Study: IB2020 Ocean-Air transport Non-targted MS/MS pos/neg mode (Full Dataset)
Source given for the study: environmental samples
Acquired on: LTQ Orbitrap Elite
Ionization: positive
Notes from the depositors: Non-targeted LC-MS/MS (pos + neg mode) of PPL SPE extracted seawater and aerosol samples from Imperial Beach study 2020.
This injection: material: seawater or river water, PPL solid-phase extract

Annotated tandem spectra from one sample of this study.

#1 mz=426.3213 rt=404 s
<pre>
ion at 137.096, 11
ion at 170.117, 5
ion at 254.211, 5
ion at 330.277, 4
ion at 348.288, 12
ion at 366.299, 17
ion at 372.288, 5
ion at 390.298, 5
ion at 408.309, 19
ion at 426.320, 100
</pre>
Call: Ion C24H44NO5+, likely [M+H]+ of C24H43NO5; structure open. Estimated probability 0.75.
Fragment ions: 137.096: C9H13O+; 170.117: C9H16NO2+; 254.211: C15H28NO2+; 330.277: C22H36NO+ (loss of C2H8O4); 348.288: C22H38NO2+ (loss of C2H6O3); 366.299: C22H40NO3+ (loss of C2H4O2); 372.288: C24H38NO2+ (loss of 3 H2O); 390.298: C24H40NO3+ (loss of 2 H2O); 408.309: C24H42NO4+ (loss of H2O); 426.320: precursor

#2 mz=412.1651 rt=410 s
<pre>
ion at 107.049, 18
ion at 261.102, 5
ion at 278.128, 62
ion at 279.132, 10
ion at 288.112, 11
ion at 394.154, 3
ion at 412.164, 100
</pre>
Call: Putatively Coelenteramide (C25H21N3O3, [M+H]+): O=C(Cc1ccc(O)cc1)Nc1ncc(-c2ccc(O)cc2)nc1Cc1ccccc1.
Fragment ions: 107.049: C7H7O+ hydroxybenzyl; 261.102: C17H13N2O+; 278.128: C17H16N3O+; 288.112: C18H14N3O+; 394.154: C25H20N3O2+ (loss of H2O); 412.164: precursor

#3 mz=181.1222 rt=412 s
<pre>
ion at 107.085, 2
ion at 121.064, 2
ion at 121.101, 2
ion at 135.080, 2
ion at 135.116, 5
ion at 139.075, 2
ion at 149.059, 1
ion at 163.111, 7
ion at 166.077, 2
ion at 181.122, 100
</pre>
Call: Composition C11H17O2+; not identified further. Estimated probability 1.00.
Structure candidates for C11H16O2 [M+H]+, most likely first: Dihydroactinidiolide, CC1(C)CCCC2(C)OC(=O)C=C12 0.27; 4,4-dimethyl-2-(2-oxopropyl)cyclohex-2-en-1-one, CC(=O)CC1=CC(C)(C)CCC1=O 0.03; not listed 0.70
Fragment ions: 107.085: C8H11+ (loss of C3H6O2); 121.064: C8H9O+ (loss of C3H8O); 121.101: C9H13+ (loss of C2H4O2); 135.080: C9H11O+ (loss of C2H6O); 135.116: C10H15+ (loss of CH2O2); 139.075: C8H11O2+ (loss of C3H6); 163.111: C11H15O+ (loss of H2O); 181.122: precursor

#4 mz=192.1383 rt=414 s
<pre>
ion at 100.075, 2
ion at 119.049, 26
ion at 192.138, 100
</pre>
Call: Composition C12H18NO+; not identified further. Estimated probability 1.00.
Fragment ions: 100.075: C5H10NO+ (loss of C7H8); 119.049: C8H7O+ (loss of C4H11N); 192.138: precursor

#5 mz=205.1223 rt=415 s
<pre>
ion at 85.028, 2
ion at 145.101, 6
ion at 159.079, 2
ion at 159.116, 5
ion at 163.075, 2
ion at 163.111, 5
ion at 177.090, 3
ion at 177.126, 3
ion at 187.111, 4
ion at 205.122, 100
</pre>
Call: Composition C13H17O2+; not identified further. Estimated probability 1.00.
Fragment ions: 85.028: C4H5O2+; 145.101: C11H13+ (loss of C2H4O2); 159.079: C11H11O+ (loss of C2H6O); 159.116: C12H15+ (loss of CH2O2); 163.075: C10H11O2+ (loss of C3H6); 163.111: C11H15O+ (loss of C2H2O); 177.090: C11H13O2+ (loss of C2H4); 177.126: C12H17O+ (loss of CO); 187.111: C13H15O+ (loss of H2O); 205.122: precursor

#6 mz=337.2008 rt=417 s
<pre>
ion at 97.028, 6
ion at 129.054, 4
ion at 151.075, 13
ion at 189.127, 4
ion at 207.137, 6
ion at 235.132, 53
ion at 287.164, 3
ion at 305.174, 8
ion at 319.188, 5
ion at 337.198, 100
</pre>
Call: Composition C19H29O5+; not identified further. Estimated probability 1.00.
Fragment ions: 97.028: C5H5O2+; 129.054: C6H9O3+; 151.075: C9H11O2+; 189.127: C13H17O+; 207.137: C13H19O2+; 235.132: C14H19O3+; 287.164: C18H23O3+ (loss of CH6O2); 305.174: C18H25O4+ (loss of CH4O); 319.188: C19H27O4+ (loss of H2O); 337.198: precursor

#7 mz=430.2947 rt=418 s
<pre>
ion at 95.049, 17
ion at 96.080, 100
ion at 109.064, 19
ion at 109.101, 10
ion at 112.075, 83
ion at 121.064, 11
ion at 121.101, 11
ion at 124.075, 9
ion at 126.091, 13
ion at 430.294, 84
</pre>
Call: Composition C26H40NO4+; not identified further. Estimated probability 1.00.
Fragment ions: 95.049: C6H7O+; 96.080: C6H10N+; 109.064: C7H9O+; 109.101: C8H13+; 112.075: C6H10NO+; 121.064: C8H9O+; 121.101: C9H13+; 124.075: C7H10NO+; 126.091: C7H12NO+; 430.294: precursor

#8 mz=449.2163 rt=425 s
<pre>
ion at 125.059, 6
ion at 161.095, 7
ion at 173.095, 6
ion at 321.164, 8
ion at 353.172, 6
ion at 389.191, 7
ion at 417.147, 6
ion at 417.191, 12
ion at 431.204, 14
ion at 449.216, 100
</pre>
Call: Composition C24H33O8+; not identified further. Estimated probability 0.95.
Fragment ions: 125.059: C7H9O2+; 161.095: C11H13O+; 173.095: C12H13O+; 353.172: C22H25O4+ (loss of C2H8O4); 431.204: C24H31O7+ (loss of H2O); 449.216: precursor
